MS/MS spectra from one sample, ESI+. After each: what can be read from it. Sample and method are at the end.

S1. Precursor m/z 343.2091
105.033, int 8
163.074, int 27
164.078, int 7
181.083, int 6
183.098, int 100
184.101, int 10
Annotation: Composition C16H32NaO6+; not identified further. Elutes at 0.9 min.
Peak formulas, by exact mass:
  183.098 = C8H16NaO3+
  181.083 = C8H14NaO3+
  163.074 = C10H11O2+
  105.033 = C7H5O+

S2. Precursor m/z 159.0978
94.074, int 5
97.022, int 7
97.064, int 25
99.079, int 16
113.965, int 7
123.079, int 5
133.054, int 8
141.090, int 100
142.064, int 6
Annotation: Unassigned. Elutes at 1.1 min.

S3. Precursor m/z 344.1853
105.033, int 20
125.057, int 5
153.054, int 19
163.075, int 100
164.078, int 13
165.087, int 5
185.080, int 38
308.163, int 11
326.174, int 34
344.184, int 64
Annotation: Composition C20H26NO4+; not identified further. Elutes at 1.9 min.
Peak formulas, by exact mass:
  344.184 = C20H26NO4+ (precursor)
  326.174 = C20H24NO3+ loss of H2O
  308.163 = C20H22NO2+ loss of 2 H2O
  185.080 = C9H13O4+
  163.075 = C10H11O2+
  153.054 = C8H9O3+
  105.033 = C7H5O+

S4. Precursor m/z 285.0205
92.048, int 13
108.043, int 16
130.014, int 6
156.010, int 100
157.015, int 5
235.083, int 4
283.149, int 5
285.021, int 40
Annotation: [M+H]+, C10H9ClN4O2S, Nc1ccc(S(=O)(=O)Nc2ccc(Cl)nn2)cc1, Sulfachloropyridazine [level 2] The spectrum does not separate it from Sulfaclozine (Nc1ccc(S(=O)(=O)Nc2cncc(Cl)n2)cc1). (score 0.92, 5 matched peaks). Elutes at 2.6 min.
Peak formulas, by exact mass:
  285.021 = C10H10ClN4O2S+ (precursor)
  156.010 = C6H6NO2S+
  108.043 = C6H6NO+
  92.048 = C6H6N+

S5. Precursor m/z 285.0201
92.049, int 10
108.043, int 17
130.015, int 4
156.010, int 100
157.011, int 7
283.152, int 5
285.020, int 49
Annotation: C10H9ClN4O2S, seen as [M+H]+; assigned to Sulfachloropyridazine, Nc1ccc(S(=O)(=O)Nc2ccc(Cl)nn2)cc1. Class: Benzene and substituted derivatives. Elutes at 2.6 min.
Structure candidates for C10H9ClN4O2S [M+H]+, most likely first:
  Sulfachloropyridazine, Nc1ccc(S(=O)(=O)Nc2ccc(Cl)nn2)cc1, p=0.91
  Sulfaclozine, Nc1ccc(S(=O)(=O)Nc2cncc(Cl)n2)cc1, p=0.04
  not listed, p=0.05
Peak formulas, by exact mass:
  285.020 = C10H10ClN4O2S+ (precursor)
  156.010 = C6H6NO2S+ (*S(=O)(=O)c1ccc(N)cc1)
  130.015 = C4H5ClN3+ (*Nc1ccc(Cl)nn1)
  108.043 = C6H6NO+
  92.049 = C6H6N+ (*c1ccc(N)cc1)

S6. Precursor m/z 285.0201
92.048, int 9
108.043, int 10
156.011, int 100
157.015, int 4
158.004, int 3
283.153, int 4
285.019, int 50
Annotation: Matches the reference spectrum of Sulfachloropyridazine. Formula C10H9ClN4O2S, ion [M+H]+, structure Nc1ccc(S(=O)(=O)Nc2ccc(Cl)nn2)cc1. The isomer Sulfaclozine (Nc1ccc(S(=O)(=O)Nc2cncc(Cl)n2)cc1) fits about as well. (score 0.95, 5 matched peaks). Elutes at 2.6 min.
Peak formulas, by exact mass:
  285.019 = C10H10ClN4O2S+ (precursor)
  156.011 = C6H6NO2S+
  108.043 = C4H4N4+•

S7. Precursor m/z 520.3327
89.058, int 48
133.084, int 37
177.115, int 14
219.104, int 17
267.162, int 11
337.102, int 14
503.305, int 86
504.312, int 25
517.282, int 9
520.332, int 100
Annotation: C22H46O12, seen as [M+NH4]+; assigned to undecaethylene glycol, OCCOCCOCCOCCOCCOCCOCCOCCOCCOCCOCCO. Elutes at 2.6 min.
Structure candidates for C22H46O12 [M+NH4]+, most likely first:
  undecaethylene glycol, OCCOCCOCCOCCOCCOCCOCCOCCOCCOCCOCCO, p=0.99
  not listed, p=0.01
Peak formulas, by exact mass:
  520.332 = C22H50NO12+ (precursor)
  503.305 = C22H47O12+ loss of NH3
  219.104 = C16H13N+•
  177.115 = C11H15NO+•
  133.084 = C6H13O3+ (*CCOCCOCCO)
  89.058 = C4H9O2+ (*CCOCCO)

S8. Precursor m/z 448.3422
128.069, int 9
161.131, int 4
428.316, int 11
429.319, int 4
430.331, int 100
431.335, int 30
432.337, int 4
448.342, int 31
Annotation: Composition C27H46NO4+; not identified further. Elutes at 3.4 min.
Peak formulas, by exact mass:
  448.342 = C27H46NO4+ (precursor)
  430.331 = C27H44NO3+ loss of H2O
  161.131 = C12H17+
  128.069 = C6H10NO2+

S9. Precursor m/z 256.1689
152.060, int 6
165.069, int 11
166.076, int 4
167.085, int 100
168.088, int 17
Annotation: Composition C17H22NO+; not identified further. Class: Benzene and substituted derivatives. Elutes at 3.5 min.
Peak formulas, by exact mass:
  167.085 = C13H11+ loss of C4H11NO

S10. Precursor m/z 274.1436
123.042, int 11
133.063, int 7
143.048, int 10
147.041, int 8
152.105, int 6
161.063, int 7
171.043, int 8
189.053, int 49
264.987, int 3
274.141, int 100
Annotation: Composition C16H20NO3+; not identified further. Elutes at 3.7 min.
Peak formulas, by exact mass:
  274.141 = C16H20NO3+ (precursor)
  189.053 = C11H9O3+ loss of C5H11N
  171.043 = C11H7O2+
  143.048 = C10H7O+

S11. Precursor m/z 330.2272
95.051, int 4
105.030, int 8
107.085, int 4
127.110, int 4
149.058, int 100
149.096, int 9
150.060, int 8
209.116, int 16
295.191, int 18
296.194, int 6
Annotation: Composition C17H32NO5+; not identified further. Elutes at 3.7 min.
Structure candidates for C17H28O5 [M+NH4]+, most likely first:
  Arteether, CCOC1OC2OC3(C)CCC4C(C)CCC(C1C)C24OO3, p=0.10
  not listed, p=0.90
Peak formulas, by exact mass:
  149.096 = C10H13O+
  149.058 = C9H9O2+
  107.085 = C8H11+

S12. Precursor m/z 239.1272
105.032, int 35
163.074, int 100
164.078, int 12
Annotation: Likely formula C13H18O4 ([M+H]+, ion C13H19O4+). Elutes at 3.9 min.
Structure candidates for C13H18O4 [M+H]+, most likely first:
  1-(2-hydroxypropoxy)propan-2-yl benzoate, CC(O)COCC(C)OC(=O)c1ccccc1, p=0.30
  3-(3-hydroxypropoxy)propyl benzoate, O=C(OCCCOCCCO)c1ccccc1, p=0.12
  2-(2-hydroxypropoxy)propyl benzoate, CC(O)COC(C)COC(=O)c1ccccc1, p=0.06
  1-(1-hydroxypropan-2-yloxy)propan-2-yl benzoate, CC(CO)OCC(C)OC(=O)c1ccccc1, p=0.06
  2-(1-hydroxypropan-2-yloxy)propyl benzoate, CC(CO)OC(C)COC(=O)c1ccccc1, p=0.03
  not listed, p=0.43
Peak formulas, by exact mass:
  163.074 = C10H11O2+ loss of C3H8O2
  105.032 = C7H5O+

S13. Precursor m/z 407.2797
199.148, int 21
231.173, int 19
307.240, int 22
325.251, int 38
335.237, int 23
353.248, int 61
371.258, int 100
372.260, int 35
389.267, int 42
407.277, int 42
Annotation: Composition C24H39O5+; not identified further. Elutes at 3.9 min.
Peak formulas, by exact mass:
  407.277 = C24H39O5+ (precursor)
  389.267 = C24H37O4+ loss of H2O
  371.258 = C24H35O3+ loss of 2 H2O
  353.248 = C24H33O2+ loss of 3 H2O
  325.251 = C23H33O+ loss of CH6O4
  307.240 = C23H31+
  231.173 = C16H23O+
  199.148 = C15H19+

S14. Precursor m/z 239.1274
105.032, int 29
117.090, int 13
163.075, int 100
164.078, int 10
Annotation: Likely formula C13H18O4 ([M+H]+, ion C13H19O4+). Elutes at 4.0 min.
Structure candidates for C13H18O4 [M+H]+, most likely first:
  1-(2-hydroxypropoxy)propan-2-yl benzoate, CC(O)COCC(C)OC(=O)c1ccccc1, p=0.30
  3-(3-hydroxypropoxy)propyl benzoate, O=C(OCCCOCCCO)c1ccccc1, p=0.12
  2-(2-hydroxypropoxy)propyl benzoate, CC(O)COC(C)COC(=O)c1ccccc1, p=0.06
  1-(1-hydroxypropan-2-yloxy)propan-2-yl benzoate, CC(CO)OCC(C)OC(=O)c1ccccc1, p=0.06
  2-(1-hydroxypropan-2-yloxy)propyl benzoate, CC(CO)OC(C)COC(=O)c1ccccc1, p=0.03
  not listed, p=0.43
Peak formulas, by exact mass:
  163.075 = C10H11O2+ loss of C3H8O2
  117.090 = C6H13O2+
  105.032 = C7H5O+

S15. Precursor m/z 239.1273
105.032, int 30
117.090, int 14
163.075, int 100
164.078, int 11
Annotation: Likely formula C13H18O4 ([M+H]+, ion C13H19O4+). Elutes at 4.0 min.
Structure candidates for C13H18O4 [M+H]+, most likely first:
  1-(2-hydroxypropoxy)propan-2-yl benzoate, CC(O)COCC(C)OC(=O)c1ccccc1, p=0.30
  3-(3-hydroxypropoxy)propyl benzoate, O=C(OCCCOCCCO)c1ccccc1, p=0.12
  2-(2-hydroxypropoxy)propyl benzoate, CC(O)COC(C)COC(=O)c1ccccc1, p=0.06
  1-(1-hydroxypropan-2-yloxy)propan-2-yl benzoate, CC(CO)OCC(C)OC(=O)c1ccccc1, p=0.06
  2-(1-hydroxypropan-2-yloxy)propyl benzoate, CC(CO)OC(C)COC(=O)c1ccccc1, p=0.03
  not listed, p=0.43
Peak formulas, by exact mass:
  163.075 = C10H11O2+ loss of C3H8O2
  117.090 = C6H13O2+
  105.032 = C7H5O+

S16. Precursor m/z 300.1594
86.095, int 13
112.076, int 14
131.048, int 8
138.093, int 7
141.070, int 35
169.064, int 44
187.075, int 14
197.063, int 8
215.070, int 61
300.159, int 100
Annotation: Composition C18H22NO3+; not identified further. Elutes at 4.1 min.
Peak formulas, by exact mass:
  300.159 = C18H22NO3+ (precursor)
  215.070 = C13H11O3+ loss of C5H11N
  187.075 = C12H11O2+
  169.064 = C12H9O+
  141.070 = C11H9+
  131.048 = C9H7O+

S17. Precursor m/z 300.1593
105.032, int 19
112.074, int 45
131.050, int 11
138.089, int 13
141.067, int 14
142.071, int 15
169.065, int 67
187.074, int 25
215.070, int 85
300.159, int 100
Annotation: Composition C18H22NO3+; not identified further. Elutes at 4.1 min.
Peak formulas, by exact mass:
  300.159 = C18H22NO3+ (precursor)
  215.070 = C13H11O3+ loss of C5H11N
  187.074 = C12H11O2+
  169.065 = C12H9O+
  105.032 = C7H5O+

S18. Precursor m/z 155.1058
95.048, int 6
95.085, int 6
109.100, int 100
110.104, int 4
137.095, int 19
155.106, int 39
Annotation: Likely formula C9H14O2 ([M+H]+, ion C9H15O2+). Elutes at 4.2 min.
Structure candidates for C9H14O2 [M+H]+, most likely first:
  2-nonen-4-olide, CCCCCC1C=CC(=O)O1, p=0.43
  2-butan-2-yl-2,3-dihydropyran-6-one, CCC(C)C1CC=CC(=O)O1, p=0.05
  2-butyl-3-methyl-2H-furan-5-one, CCCCC1OC(=O)C=C1C, p=0.03
  not listed, p=0.49
Peak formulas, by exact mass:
  155.106 = C9H15O2+ (precursor)
  137.095 = C9H13O+ loss of H2O
  109.100 = C8H13+ loss of CH2O2
  95.085 = C7H11+ loss of C2H4O2
  95.048 = C6H7O+ loss of C3H8O

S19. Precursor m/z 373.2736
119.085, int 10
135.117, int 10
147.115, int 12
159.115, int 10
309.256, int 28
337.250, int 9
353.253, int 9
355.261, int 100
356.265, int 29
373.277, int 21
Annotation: Composition C24H37O3+; not identified further. Class: Steroids and steroid derivatives. Elutes at 4.2 min.
Peak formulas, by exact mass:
  355.261 = C24H35O2+ loss of H2O
  337.250 = C24H33O+ loss of 2 H2O
  309.256 = C23H33+ loss of CH2O2 + H2O
  135.117 = C10H15+
  119.085 = C9H11+

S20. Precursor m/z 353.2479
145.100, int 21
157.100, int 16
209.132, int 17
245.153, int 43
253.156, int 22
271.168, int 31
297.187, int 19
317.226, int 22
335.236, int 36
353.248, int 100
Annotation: Composition C24H33O2+; not identified further. Class: Steroids and steroid derivatives. May be an in-source fragment. Elutes at 4.2 min.
Peak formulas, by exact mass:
  353.248 = C24H33O2+ (precursor)
  335.236 = C24H31O+ loss of H2O
  317.226 = C24H29+ loss of 2 H2O
  271.168 = C18H23O2+ loss of C6H10
  245.153 = C16H21O2+
  209.132 = C16H17+
  157.100 = C12H13+
  145.100 = C11H13+

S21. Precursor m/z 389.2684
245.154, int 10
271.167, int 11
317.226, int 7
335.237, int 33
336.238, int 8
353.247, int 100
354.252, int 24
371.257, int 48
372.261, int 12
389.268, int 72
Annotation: Composition C24H37O4+; not identified further. Class: Steroids and steroid derivatives. Elutes at 4.2 min.
Peak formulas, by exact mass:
  389.268 = C24H37O4+ (precursor)
  371.257 = C24H35O3+ loss of H2O
  353.247 = C24H33O2+ loss of 2 H2O
  335.237 = C24H31O+ loss of 3 H2O
  317.226 = C24H29+ loss of H8O4
  271.167 = C18H23O2+

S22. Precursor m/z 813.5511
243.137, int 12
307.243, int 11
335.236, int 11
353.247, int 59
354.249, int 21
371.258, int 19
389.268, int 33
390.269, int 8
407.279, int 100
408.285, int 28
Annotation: Composition C48H77O10+; not identified further. Class: Steroids and steroid derivatives. Elutes at 4.2 min.
Peak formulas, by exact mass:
  407.279 = C24H39O5+
  389.268 = C24H37O4+
  371.258 = C24H35O3+
  353.247 = C24H33O2+
  335.236 = C24H31O+
  243.137 = C16H19O2+

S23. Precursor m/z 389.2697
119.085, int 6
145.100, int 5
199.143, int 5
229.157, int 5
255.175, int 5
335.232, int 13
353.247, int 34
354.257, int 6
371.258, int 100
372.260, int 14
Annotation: Composition C24H37O4+; not identified further. Elutes at 4.5 min.
Structure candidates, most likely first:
  3beta-Hydroxy-11-oxo-5beta-chol-8-en-24-oic Acid, CC(CCC(=O)O)C1CCC2C3=C(C(=O)CC21C)C1(C)CCC(O)CC1CC3 as [M+H]+, p=0.04
  3,12-Diketocholanic acid, CC(CCC(=O)O)C1CCC2C3CCC4CC(=O)CCC4(C)C3CC(=O)C12C as [M+H]+, p=0.04
  3beta,7alpha,12alpha-Trihydroxychol-5-en-24-oic Acid, CC(CCC(=O)O)C1CCC2C3C(O)C=C4CC(O)CCC4(C)C3CC(O)C12C as [M+H-H2O]+, p=0.03
  not listed, p=0.89
Peak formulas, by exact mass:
  371.258 = C24H35O3+ loss of H2O
  353.247 = C24H33O2+ loss of 2 H2O
  229.157 = C16H21O+
  145.100 = C11H13+
  119.085 = C9H11+

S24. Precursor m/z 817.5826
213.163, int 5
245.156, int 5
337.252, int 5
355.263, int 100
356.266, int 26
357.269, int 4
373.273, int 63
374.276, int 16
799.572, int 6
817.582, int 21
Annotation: Composition C48H81O10+; not identified further. Elutes at 4.5 min.
Structure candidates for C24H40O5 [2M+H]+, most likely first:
  cholic acid, CC(CCC(=O)O)C1CCC2C3C(O)CC4CC(O)CCC4(C)C3CC(O)C12C, p=0.30
  not listed, p=0.70
Peak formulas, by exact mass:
  817.582 = C48H81O10+ (precursor)
  799.572 = C48H79O9+ loss of H2O
  373.273 = C24H37O3+
  355.263 = C24H35O2+
  337.252 = C24H33O+
  213.163 = C16H21+

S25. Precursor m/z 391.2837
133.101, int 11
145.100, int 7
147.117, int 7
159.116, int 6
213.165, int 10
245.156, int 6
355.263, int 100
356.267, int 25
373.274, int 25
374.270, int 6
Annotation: Composition C24H39O4+; not identified further. Elutes at 4.5 min.
Peak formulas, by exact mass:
  373.274 = C24H37O3+ loss of H2O
  355.263 = C24H35O2+ loss of 2 H2O
  159.116 = C12H15+
  147.117 = C11H15+
  145.100 = C11H13+
  133.101 = C10H13+

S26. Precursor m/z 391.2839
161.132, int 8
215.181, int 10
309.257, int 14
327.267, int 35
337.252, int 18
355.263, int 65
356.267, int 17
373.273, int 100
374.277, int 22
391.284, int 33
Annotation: Tentative: 12-Ketolithocholic acid (C24H38O4, [M+H]+), CC(CCC(=O)O)C1CCC2C3CCC4CC(O)CCC4(C)C3CC(=O)C12C, or a close isomer. Elutes at 4.7 min.
Peak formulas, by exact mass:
  391.284 = C24H39O4+ (precursor)
  373.273 = C24H37O3+ loss of H2O
  355.263 = C24H35O2+ loss of 2 H2O
  337.252 = C24H33O+ loss of 3 H2O
  327.267 = C23H35O+ loss of CH2O2 + H2O
  309.257 = C23H33+ loss of CH6O4
  161.132 = C12H17+

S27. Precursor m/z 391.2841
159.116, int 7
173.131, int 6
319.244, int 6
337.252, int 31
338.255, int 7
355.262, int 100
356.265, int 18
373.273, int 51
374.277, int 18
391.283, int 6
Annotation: Composition C24H39O4+; not identified further. May be an in-source fragment. Elutes at 4.9 min.
Peak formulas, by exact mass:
  391.283 = C24H39O4+ (precursor)
  373.273 = C24H37O3+ loss of H2O
  355.262 = C24H35O2+ loss of 2 H2O
  337.252 = C24H33O+ loss of 3 H2O
  173.131 = C13H17+
  159.116 = C12H15+

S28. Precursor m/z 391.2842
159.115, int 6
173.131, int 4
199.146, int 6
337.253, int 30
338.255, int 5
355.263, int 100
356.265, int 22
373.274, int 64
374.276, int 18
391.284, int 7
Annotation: Composition C24H39O4+; not identified further. May be an in-source fragment. Elutes at 4.9 min.
Peak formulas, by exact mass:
  391.284 = C24H39O4+ (precursor)
  373.274 = C24H37O3+ loss of H2O
  355.263 = C24H35O2+ loss of 2 H2O
  337.253 = C24H33O+ loss of 3 H2O
  199.146 = C15H19+
  173.131 = C13H17+
  159.115 = C12H15+

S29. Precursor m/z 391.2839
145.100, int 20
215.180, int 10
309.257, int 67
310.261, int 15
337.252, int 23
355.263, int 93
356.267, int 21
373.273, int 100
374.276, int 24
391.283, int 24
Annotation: Level 2: 12-Ketolithocholic acid | C24H38O4 | [M+H]+ | C1CC(O)CC2CCC3C(CC(=O)C4(C)C(C(C)CCC(=O)O)CCC34)C12C. Elutes at 4.9 min.
Peak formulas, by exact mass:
  391.283 = C24H39O4+ (precursor)
  373.273 = C24H37O3+ loss of H2O
  337.252 = C24H33O+ loss of 3 H2O
  309.257 = C23H33+ loss of CH6O4
  145.100 = C11H13+

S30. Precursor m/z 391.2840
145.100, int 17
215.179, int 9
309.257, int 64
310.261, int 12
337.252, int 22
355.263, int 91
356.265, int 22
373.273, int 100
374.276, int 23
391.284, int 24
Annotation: [M+H]+, C24H38O4, CC(CCC(=O)O)C1CCC2C3CCC4CC(O)CCC4(C)C3CC(=O)C12C, 12-Ketolithocholic acid [level 2]. Elutes at 4.9 min.
Peak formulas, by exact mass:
  391.284 = C24H39O4+ (precursor)
  373.273 = C24H37O3+ loss of H2O
  355.263 = C24H35O2+ loss of 2 H2O
  337.252 = C24H33O+ loss of 3 H2O
  309.257 = C23H33+ loss of CH6O4
  215.179 = C16H23+
  145.100 = C11H13+

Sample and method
Sample origin: Homo sapiens
Instrument: maXis
Material: feces
Data set: Danone fermentation study
Keywords: fecal, fermentation, fermented foods
